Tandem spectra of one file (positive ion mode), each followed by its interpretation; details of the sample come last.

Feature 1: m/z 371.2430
HIGH [over 33%]	139.0753 [C8H11O2+],157.0858 [C8H13O3+],185.1172 [C10H17O3+ loss of C10H18O3],289.1797 [C18H25O3+ loss of C2H10O3],325.2005 [C18H29O5+ loss of C2H6O],371.2413 [C20H35O6+ (precursor)]
MID [8 to 33%]	95.0494 [C6H7O+],113.0600 [C6H9O2+],125.0962 [C8H13O+],137.0963 [C9H13O+],139.1115 [C9H15O+],153.0914 [C9H13O2+],231.1587 [C12H23O4+ loss of C8H12O2],237.1481 [C14H21O3+ loss of C6H14O3],271.1687 [C18H23O2+ loss of C2H12O4],307.1898 [C18H27O4+ loss of C2H8O2],335.2192,353.2318 [C20H33O5+ loss of H2O]
Result: Ion formula C20H35O6+; adduct and structure open. Confidence 0.95. Elutes at 12.5 min.

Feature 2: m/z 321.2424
HIGH [over 33%]	275.2003 [C18H27O2+ loss of C2H6O],321.2419 [C20H33O3+ (precursor)]
MID [8 to 33%]	81.0703 [C6H9+],83.0861 [C6H11+],97.0653 [C6H9O+],107.0858 [C8H11+],125.0962 [C8H13O+ loss of C12H20O2],133.1010 [C10H13+ loss of C10H20O3],145.1010 [C11H13+ loss of C9H20O3],149.0959 [C10H13O+ loss of C10H20O2],163.1116 [C11H15O+ loss of C9H18O2],217.1433,257.1897 [C18H25O+ loss of C2H8O2],303.2314 [C20H31O2+ loss of H2O]
LOW [up to 8%]	95.0859 [C7H11+],119.0855 [C9H11+],121.1015 [C9H13+],147.1166 [C11H15+ loss of C9H18O3]
Result: Ion formula C20H33O3+; adduct and structure open. Confidence 1.00. Elutes at 12.5 min.

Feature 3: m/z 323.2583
HIGH [over 33%]	249.1482,259.1330,277.2161 [C18H29O2+ loss of C2H6O],323.2576 [C20H35O3+ (precursor)]
MID [8 to 33%]	71.0862 [C5H11+],81.0702 [C6H9+],95.0859 [C7H11+],97.1016 [C7H13+],99.0808 [C6H11O+],113.0965 [C7H13O+],125.0963 [C8H13O+ loss of C12H22O2],147.0443,151.1118 [C10H15O+ loss of C10H20O2],189.1122,217.1430,259.2048,277.1452,305.2474 [C20H33O2+ loss of H2O]
Result: Ion formula C20H35O3+; adduct and structure open. Confidence 0.99. Elutes at 13.1 min.

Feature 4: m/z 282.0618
HIGH [over 33%]	97.0652 [C6H9O+ loss of C7H7NOS2]
MID [8 to 33%]	115.0756 [C6H11O2+ loss of C7H5NS2],167.9936 [C7H6NS2+ loss of C6H10O2],224.0197 [C10H10NOS2+ loss of C3H6O],264.0513 [C13H14NOS2+ loss of H2O],282.0614 [C13H16NO2S2+ (precursor)]
LOW [up to 8%]	91.9422,149.1322,151.1105,222.0406
Result: Ion C13H16NO2S2+, likely [M+H]+ of C13H15NO2S2; structure open. Class: Benzothiazoles. Confidence 0.91. Elutes at 11.8 min.
Ranked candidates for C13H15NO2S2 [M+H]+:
7% CC(=O)CC(O)CCSc1nc2ccccc2s1 (in silico)
5% CC(=O)CC(C)(O)CSc1nc2ccccc2s1 (in silico)
88% something else

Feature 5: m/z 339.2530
HIGH [over 33%]	275.2004 [C18H27O2+ loss of C2H8O2],293.2115 [C18H29O3+ loss of C2H6O]
MID [8 to 33%]	67.0548 [C5H7+],81.0702 [C6H9+],95.0858 [C7H11+],109.1015 [C8H13+],121.1014 [C9H13+],125.0961 [C8H13O+],133.1013 [C10H13+],145.1012 [C11H13+ loss of C9H22O4],147.1166 [C11H15+ loss of C9H20O4],159.1167 [C12H15+ loss of C8H20O4],239.1792 [C18H23+ loss of C2H12O4],257.1903 [C18H25O+ loss of C2H10O3],303.2308,321.2051,321.2424 [C20H33O3+ loss of H2O],339.2538 [C20H35O4+ (precursor)]
Result: Ion formula C20H35O4+; adduct and structure open. Confidence 1.00. Elutes at 12.5 min.

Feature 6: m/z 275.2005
HIGH [over 33%]	275.2003 [C18H27O2+ (precursor)]
MID [8 to 33%]	133.1012 [C10H13+ loss of C8H14O2],257.1895 [C18H25O+ loss of H2O]
LOW [up to 8%]	83.0859 [C6H11+ loss of C12H16O2],93.0702 [C7H9+ loss of C11H18O2],95.0859 [C7H11+ loss of C11H16O2],105.0702 [C8H9+ loss of C10H18O2],107.0857 [C8H11+ loss of C10H16O2],119.0857 [C9H11+ loss of C9H16O2],121.1012 [C9H13+ loss of C9H14O2],131.0856 [C10H11+ loss of C8H16O2],135.0805 [C9H11O+ loss of C9H16O],145.1012 [C11H13+ loss of C7H14O2],147.1167 [C11H15+ loss of C7H12O2],149.0959 [C10H13O+ loss of C8H14O],159.1168 [C12H15+ loss of C6H12O2],173.1324 [C13H17+ loss of C5H10O2],239.1789 [C18H23+ loss of 2 H2O]
Result: Ion formula C18H27O2+; adduct and structure open. Class: Fatty Acyls. Possibly formed in the source. Confidence 1.00. Possibly an in-source product of scan 2. Elutes at 12.5 min.

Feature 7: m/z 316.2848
HIGH [over 33%]	60.0451,298.2736 [C18H36NO2+ loss of H2O],299.2574 [C18H35O3+ loss of NH3],316.2836 [C18H38NO3+ (precursor)]
MID [8 to 33%]	57.0705 [C4H9+],71.0861 [C5H11+],81.0703 [C6H9+],83.0862 [C6H11+],95.0858 [C7H11+],97.1013 [C7H13+],109.1015 [C8H13+],111.1169 [C8H15+],116.0707,123.1168 [C9H15+ loss of C9H23NO3],245.2257 [C18H29+ loss of H9NO3],263.2370 [C18H31O+ loss of 2 H2O + NH3],280.2623,281.2463
Result: Ion formula C18H38NO3+; adduct and structure open. Confidence 1.00. Elutes at 13.2 min.

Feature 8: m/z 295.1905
HIGH [over 33%]	137.0597 [C8H9O2+ loss of C9H18O2],277.1797 [C17H25O3+ loss of H2O]
MID [8 to 33%]	231.1743 [C16H23O+ loss of CH2O2 + H2O],249.1848 [C16H25O2+ loss of CH2O2],295.1904 [C17H27O4+ (precursor)]
LOW [up to 8%]	81.0703,95.0859,111.0443 [C6H7O2+ loss of C11H20O2],135.1169 [C10H15+ loss of C7H12O4],147.1165,149.0955,161.0962,163.1111,175.1115,179.1069,203.1796 [C15H23+ loss of C2H4O4],221.1897,277.2137
Result: Ion C17H27O4+, likely [M+H]+ of C17H26O4; structure open. Confidence 0.84. Elutes at 11.9 min.

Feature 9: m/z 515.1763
HIGH [over 33%]	221.0808 [C12H13O4+]
MID [8 to 33%]	73.0290 [C3H5O2+],383.1335 [C18H23O9+ loss of C5H8O4]
LOW [up to 8%]	61.0291,68.0084,69.0342,115.0391,127.0388,190.0624,239.0907 [C12H15O5+],365.1226 [C18H21O8+ loss of C5H10O5],515.1700
Result: Ion formula C23H31O13+; adduct and structure open. Class: Cinnamic acids and derivatives. Confidence 0.97. Elutes at 12.3 min.

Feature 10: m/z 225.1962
HIGH [over 33%]	225.1960 [C13H25N2O+ (precursor)]
MID [8 to 33%]	100.1124 [C6H14N+ (*NC1CCCCC1)]
LOW [up to 8%]	68.9727,83.0859 [C6H11+ (*C1CCCCC1)],143.1180 [C7H15N2O+ (*NC(=O)NC1CCCCC1)],165.0546,166.0582,179.1069,201.9735
Result: Best structure, with high confidence: Dicyclohexylurea, O=C(NC1CCCCC1)NC1CCCCC1 (C13H24N2O, [M+H]+). Class: Organic carbonic acids and derivatives. Confidence 0.95. Elutes at 11.7 min.
Ranked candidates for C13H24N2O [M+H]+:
95% Dicyclohexylurea, O=C(NC1CCCCC1)NC1CCCCC1
5% something else

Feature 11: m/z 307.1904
HIGH [over 33%]	289.1795 [C18H25O3+ loss of H2O],307.1899 [C18H27O4+ (precursor)]
MID [8 to 33%]	261.1846 [C17H25O2+ loss of CH2O2],271.1689 [C18H23O2+ loss of 2 H2O]
LOW [up to 8%]	71.0496 [C4H7O+],71.0859,85.0652 [C5H9O+],125.0961,147.0803,161.0955,163.0753,173.0954,177.0911,225.1636,233.1534 [C15H21O2+ loss of C3H6O2],243.1736 [C17H23O+ loss of CH2O2 + H2O],247.1694,253.1584
Result: Ion formula C18H27O4+; adduct and structure open. Confidence 0.99. Elutes at 11.5 min.

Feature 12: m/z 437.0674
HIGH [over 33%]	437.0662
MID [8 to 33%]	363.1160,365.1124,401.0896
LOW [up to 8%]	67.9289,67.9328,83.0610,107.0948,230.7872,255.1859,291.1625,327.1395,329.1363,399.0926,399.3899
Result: No confident match or formula. Elutes at 13.0 min.

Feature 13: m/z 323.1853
HIGH [over 33%]	305.1747 [C18H25O4+ loss of H2O]
MID [8 to 33%]	111.0443 [C6H7O2+],163.1117 [C11H15O+ loss of C7H12O4],181.1223 [C11H17O2+ loss of C7H10O3],191.1068 [C12H15O2+ loss of C6H12O3],227.1277 [C12H19O4+ loss of C6H8O],287.1642 [C18H23O3+ loss of 2 H2O]
LOW [up to 8%]	109.1014,111.0806,121.1015,123.0444,135.1169,145.1012,153.1274 [C10H17O+ loss of C8H10O4],173.0959,179.0708 [C10H11O3+ loss of C8H16O2],209.1172 [C12H17O3+ loss of C6H10O2],323.1860 [C18H27O5+ (precursor)]
Result: Ion C18H27O5+, likely [M+H]+ of C18H26O5; structure open. Confidence 0.86. Elutes at 12.3 min.

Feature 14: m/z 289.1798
HIGH [over 33%]	289.1796 [C18H25O3+ (precursor)]
MID [8 to 33%]	159.0804 [C11H11O+ loss of C7H14O2],233.1535 [C15H21O2+ loss of C3H4O],271.1691 [C18H23O2+ loss of H2O]
LOW [up to 8%]	57.0342 [C3H5O+],97.1016 [C7H13+ loss of C11H12O3],107.0859 [C8H11+ loss of C10H14O3],119.0856 [C9H11+ loss of C9H14O3],125.0962 [C8H13O+ loss of C10H12O2],135.0804 [C9H11O+ loss of C9H14O2],147.0803 [C10H11O+ loss of C8H14O2],161.0959 [C11H13O+ loss of C7H12O2],163.0750 [C10H11O2+ loss of C8H14O],173.0961 [C12H13O+ loss of C6H12O2],193.1224 [C12H17O2+ loss of C6H8O],215.1432 [C15H19O+ loss of C3H6O2],243.1741 [C17H23O+ loss of CH2O2],253.1588 [C18H21O+ loss of 2 H2O]
Result: Ion formula C18H25O3+; adduct and structure open. Confidence 1.00. Elutes at 12.2 min.

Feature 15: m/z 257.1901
HIGH [over 33%]	121.1013 [C9H13+ loss of C9H12O],257.1897 [C18H25O+ (precursor)]
MID [8 to 33%]	135.0804 [C9H11O+ loss of C9H14],199.1483 [C15H19+ loss of C3H6O],239.1805 [C18H23+ loss of H2O]
LOW [up to 8%]	93.0704 [C7H9+ loss of C11H16O],95.0856 [C7H11+ loss of C11H14O],107.0858 [C8H11+ loss of C10H14O],109.1015 [C8H13+ loss of C10H12O],119.0858 [C9H11+ loss of C9H14O],137.0961 [C9H13O+ loss of C9H12],143.0852 [C11H11+ loss of C7H14O],145.1012 [C11H13+ loss of C7H12O],157.1012 [C12H13+ loss of C6H12O],173.1331 [C13H17+ loss of C5H8O],183.1169 [C14H15+ loss of C4H10O],201.1272 [C14H17O+ loss of C4H8],213.1646 [C16H21+ loss of C2H4O]
Result: Ion formula C18H25O+; adduct and structure open. Class: Prenol lipids. Confidence 1.00. Elutes at 12.8 min.

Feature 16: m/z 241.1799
HIGH [over 33%]	57.0342 [C3H5O+ loss of C11H20O2],81.0704 [C6H9+ loss of C8H16O3],85.0653 [C5H9O+ loss of C9H16O2],149.1325 [C11H17+ loss of C3H8O3]
MID [8 to 33%]	67.0548 [C5H7+ loss of C9H18O3],93.0703 [C7H9+ loss of C7H16O3],95.0860 [C7H11+ loss of C7H14O3],107.0857 [C8H11+ loss of C6H14O3],121.1014 [C9H13+ loss of C5H12O3],133.1012,135.1168 [C10H15+ loss of C4H10O3],159.1168 [C12H15+ loss of C2H10O3],177.1273 [C12H17O+ loss of C2H8O2],195.1380 [C12H19O2+ loss of C2H6O],241.1793 [C14H25O3+ (precursor)]
LOW [up to 8%]	97.0652 [C6H9O+ loss of C8H16O2],111.0808 [C7H11O+ loss of C7H14O2],223.1685 [C14H23O2+ loss of H2O]
Result: Ion formula C14H25O3+; adduct and structure open. Class: Fatty Acyls. Confidence 0.99. Elutes at 12.3 min.

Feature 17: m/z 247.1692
HIGH [over 33%]	131.0856 [C10H11+ loss of C6H12O2],191.1066 [C12H15O2+ loss of C4H8],247.1691 [C16H23O2+ (precursor)]
MID [8 to 33%]	159.0804 [C11H11O+ loss of C5H12O],163.0755 [C10H11O2+ loss of C6H12],187.1482 [C14H19+ loss of C2H4O2],215.1427 [C15H19O+ loss of CH4O]
LOW [up to 8%]	68.0111,69.0704,93.0700,95.0861,105.0701 [C8H9+ loss of C8H14O2],119.0856,135.1162,145.1010 [C11H13+ loss of C5H10O2],149.0598 [C9H9O2+ loss of C7H14],177.0916,205.1223
Result: Ion formula C16H23O2+; adduct and structure open. Confidence 1.00. Elutes at 12.2 min.

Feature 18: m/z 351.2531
HIGH [over 33%]	259.2055 [C18H27O+ loss of C3H8O3],351.2524 [C21H35O4+ (precursor)]
MID [8 to 33%]	133.1013 [C10H13+],135.1170 [C10H15+],147.1167 [C11H15+],149.1327 [C11H17+],161.1323 [C12H17+ loss of C9H18O4],175.1480 [C13H19+ loss of C8H16O4],241.1954 [C18H25+ loss of C3H10O4]
LOW [up to 8%]	81.0703 [C6H9+],93.0700 [C7H9+],95.0857 [C7H11+],107.0856 [C8H11+],119.0854 [C9H11+],121.1015 [C9H13+],145.1010 [C11H13+],159.1172 [C12H15+ loss of C9H20O4],185.1325 [C14H17+ loss of C7H18O4]
Result: Ion formula C21H35O4+; adduct and structure open. Confidence 1.00. Elutes at 12.0 min.

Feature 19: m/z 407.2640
HIGH [over 33%]	81.0340 [C5H5O+],109.0286 [C6H5O2+],181.0706 [C6H13O6+]
MID [8 to 33%]	68.0206,127.0394 [C6H7O3+],145.0496 [C6H9O4+],163.0597 [C6H11O5+],191.1794 [C14H23+],209.1901 [C14H25O+ loss of C6H14O7],227.2003 [C14H27O2+ loss of C6H12O6],335.0826,371.0605,389.2527 [C20H37O7+ loss of H2O]
LOW [up to 8%]	68.0166,83.0860 [C6H11+],95.0860 [C7H11+],99.0443 [C5H7O2+],371.2420 [C20H35O6+ loss of 2 H2O]
Result: Ion C20H39O8+, likely [M+H]+ of C20H38O8; structure open. Class: Fatty Acyls. Confidence 0.98. Elutes at 12.8 min.
Ranked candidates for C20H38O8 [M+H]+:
12% CCCCCCCCCCCC(O)CC(=O)OCC(O)C(O)C(O)C(O)C=O (in silico)
88% something else

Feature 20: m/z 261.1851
HIGH [over 33%]	261.1848 [C17H25O2+ (precursor)]
MID [8 to 33%]	105.0701 [C8H9+ loss of C9H16O2],119.0859 [C9H11+ loss of C8H14O2],121.1012 [C9H13+ loss of C8H12O2],147.1168 [C11H15+ loss of C6H10O2],243.1748 [C17H23O+ loss of H2O]
LOW [up to 8%]	81.0704 [C6H9+ loss of C11H16O2],93.0702 [C7H9+ loss of C10H16O2],95.0859 [C7H11+ loss of C10H14O2],99.0444 [C5H7O2+ loss of C12H18],101.0601 [C5H9O2+ loss of C12H16],107.0855 [C8H11+ loss of C9H14O2],133.1012 [C10H13+ loss of C7H12O2],145.1011 [C11H13+ loss of C6H12O2],161.1324 [C12H17+ loss of C5H8O2],169.1010,201.1638 [C15H21+ loss of C2H4O2],225.1631 [C17H21+ loss of 2 H2O]
Result: Ion formula C17H25O2+; adduct and structure open. Confidence 1.00. Elutes at 12.4 min.

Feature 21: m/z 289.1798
HIGH [over 33%]	247.1691 [C16H23O2+ loss of C2H2O],271.1690 [C18H23O2+ loss of H2O],289.1796 [C18H25O3+ (precursor)]
MID [8 to 33%]	173.0966 [C12H13O+ loss of C6H12O2],253.1587 [C18H21O+ loss of 2 H2O]
LOW [up to 8%]	99.0445 [C5H7O2+ loss of C13H18O],105.0702 [C8H9+ loss of C10H16O3],119.0856 [C9H11+ loss of C9H14O3],143.0855 [C11H11+ loss of C7H14O3],145.1011 [C11H13+ loss of C7H12O3],155.0853 [C12H11+ loss of C6H14O3],159.0807 [C11H11O+ loss of C7H14O2],161.0956 [C11H13O+ loss of C7H12O2],225.1639 [C17H21+ loss of CH2O2 + H2O],229.1582 [C16H21O+ loss of C2H4O2],231.1382 [C15H19O2+ loss of C3H6O],243.1741 [C17H23O+ loss of CH2O2],261.1854 [C17H25O2+ loss of CO]
Result: Ion formula C18H25O3+; adduct and structure open. Confidence 0.99. Elutes at 11.8 min.
Ranked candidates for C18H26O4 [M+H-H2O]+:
6% CCC(O)C=CC1C=CC(=O)C1CC=CCCCCC(=O)O
5% CCC1C=CC(=O)C1C=CC(O)CC=CCCCCC(=O)O
3% CCC(O)C=CC1C(=O)C=CC1CC=CCCCCC(=O)O
86% something else

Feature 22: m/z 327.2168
HIGH [over 33%]	123.0806 [C8H11O+],291.1950 [C18H27O3+ loss of 2 H2O],309.2054 [C18H29O4+ loss of H2O]
MID [8 to 33%]	81.0705 [C6H9+],89.0602,133.0861,153.0906 [C9H13O2+ loss of C9H18O3],263.2004 [C17H27O2+ loss of CH2O2 + H2O],273.1849 [C18H25O2+ loss of 3 H2O]
LOW [up to 8%]	95.0860 [C7H11+],98.9843,109.1015 [C8H13+],137.0960 [C9H13O+ loss of C9H18O4],147.1167 [C11H15+ loss of C7H16O5],165.1275 [C11H17O+ loss of C7H14O4],177.1122,189.1121 [C9H17O4+ loss of C9H14O],235.2056 [C16H27O+ loss of C2H4O4]
Result: Ion formula C18H31O5+; adduct and structure open. Confidence 1.00. Elutes at 11.7 min.

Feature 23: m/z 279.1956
HIGH [over 33%]	233.1898 [C16H25O+ loss of CH2O2],251.2005 [C16H27O2+ loss of CO],279.1953 [C17H27O3+ (precursor)]
MID [8 to 33%]	69.0704 [C5H9+],81.0704 [C6H9+ loss of C11H18O3],95.0860 [C7H11+ loss of C10H16O3],109.1015 [C8H13+ loss of C9H14O3],111.0443 [C6H7O2+ loss of C11H20O],121.1015 [C9H13+ loss of C8H14O3],123.1168 [C9H15+ loss of C8H12O3],125.0598 [C7H9O2+ loss of C10H18O],135.1168 [C10H15+ loss of C7H12O3],149.1325 [C11H17+ loss of C6H10O3],177.1275 [C12H17O+ loss of C5H10O2],181.1224 [C11H17O2+ loss of C6H10O],195.1380 [C12H19O2+ loss of C5H8O],205.1955 [C15H25+ loss of C2H2O3],215.1792 [C16H23+ loss of CH2O2 + H2O]
Result: Ion formula C17H27O3+; adduct and structure open. Confidence 0.96. Elutes at 13.4 min.

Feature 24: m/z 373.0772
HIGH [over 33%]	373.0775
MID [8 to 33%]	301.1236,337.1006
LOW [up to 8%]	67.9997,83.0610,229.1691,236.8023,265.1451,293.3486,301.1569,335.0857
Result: No confident match or formula. Elutes at 11.8 min.

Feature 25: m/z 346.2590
HIGH [over 33%]	293.2111 [C18H29O3+ loss of 2 H2O + NH3],311.2215 [C18H31O4+ loss of H2O + NH3]
MID [8 to 33%]	189.1123 [C9H17O4+ loss of C9H19NO]
LOW [up to 8%]	68.0673,99.0808,109.1016,125.0963,153.0909,163.1119 [C11H15O+ loss of C7H21NO4],193.1222,195.1383,211.1335,223.1336,257.1886,265.2135,275.2003 [C18H27O2+ loss of H9NO3],293.1778,329.2346
Result: Ion formula C18H36NO5+; adduct and structure open. Confidence 0.95. Elutes at 12.5 min.

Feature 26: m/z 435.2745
HIGH [over 33%]	147.0441 [C9H7O2+],165.0547 [C9H9O3+],235.2059 [C16H27O+],253.2162 [C16H29O2+ loss of C9H10O4]
MID [8 to 33%]	67.9361,69.0705 [C5H9+],83.0861 [C6H11+],97.1016 [C7H13+],111.1170 [C8H15+],135.1174 [C10H15+],217.1951 [C16H25+],271.2265 [C16H31O3+ loss of C9H8O3],327.1411,363.1169,399.0926
LOW [up to 8%]	95.0863 [C7H11+],121.1017 [C9H13+],125.1331 [C9H17+]
Result: Ion C25H39O6+, likely [M+H]+ of C25H38O6; structure open. Confidence 0.97. Elutes at 13.2 min.

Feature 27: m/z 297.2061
HIGH [over 33%]	251.2005 [C16H27O2+ loss of CH2O2],279.1956 [C17H27O3+ loss of H2O],297.2061 [C17H29O4+ (precursor)]
MID [8 to 33%]	125.0598,233.1899 [C16H25O+ loss of CH2O2 + H2O],279.2307
LOW [up to 8%]	71.0863,95.0858 [C7H11+],99.0807 [C6H11O+ loss of C11H18O3],111.0445,123.1169 [C9H15+ loss of C8H14O4],149.1321 [C11H17+ loss of C6H12O4],177.1275 [C12H17O+ loss of C5H12O3],181.1225,195.1380,205.1950 [C15H25+ loss of C2H4O4],209.1535,215.1785
Result: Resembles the [M+H]+ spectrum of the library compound (CC(C(=O)O)=C1CCC2(C)CCC(O)C(C)C2C1=O, m/z 267.1591); the precursor differs by +C2H6. Formula C17H28O4, [M+H]+. Treat the relationship as a lead only. Elutes at 13.4 min.

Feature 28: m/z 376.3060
HIGH [over 33%]	173.1172 [C9H17O3+],201.1486 [C11H21O3+ loss of C9H21NO2],277.2159 [C18H29O2+ loss of C2H13NO3],323.2579 [C20H35O3+ loss of 2 H2O + NH3]
MID [8 to 33%]	109.1015 [C8H13+],125.0958 [C8H13O+],155.1066 [C9H15O2+],169.1589 [C11H21O+],217.1433 [C11H21O4+ loss of C9H21NO],241.1794,295.2274 [C18H31O3+ loss of C2H11NO2]
LOW [up to 8%]	67.0548 [C5H7+],81.0704 [C6H9+],85.0652 [C5H9O+],99.0806 [C6H11O+],189.1123 [C9H17O4+ loss of C11H25NO],259.2056 [C18H27O+ loss of C2H15NO4],305.2470 [C20H33O2+ loss of H9NO3]
Result: Ion C20H42NO5+, likely [M+NH4]+ of C20H38O5; structure open. Confidence 0.94. Elutes at 13.1 min.

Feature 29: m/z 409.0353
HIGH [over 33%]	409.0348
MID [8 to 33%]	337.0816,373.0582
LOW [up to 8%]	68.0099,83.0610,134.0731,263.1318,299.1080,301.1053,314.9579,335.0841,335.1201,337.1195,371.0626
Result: No annotation. Elutes at 12.0 min.

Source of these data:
Species: Solanum
Mass spectrometer: Q Exactive Plus
Preparation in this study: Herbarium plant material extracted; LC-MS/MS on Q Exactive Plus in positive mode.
Material: herbarium plant specimen
Method: positive mode, Q Exactive Plus
Dataset: RFA Herbarium Solanum samples 2018
Keywords: Solanum, Herbarium
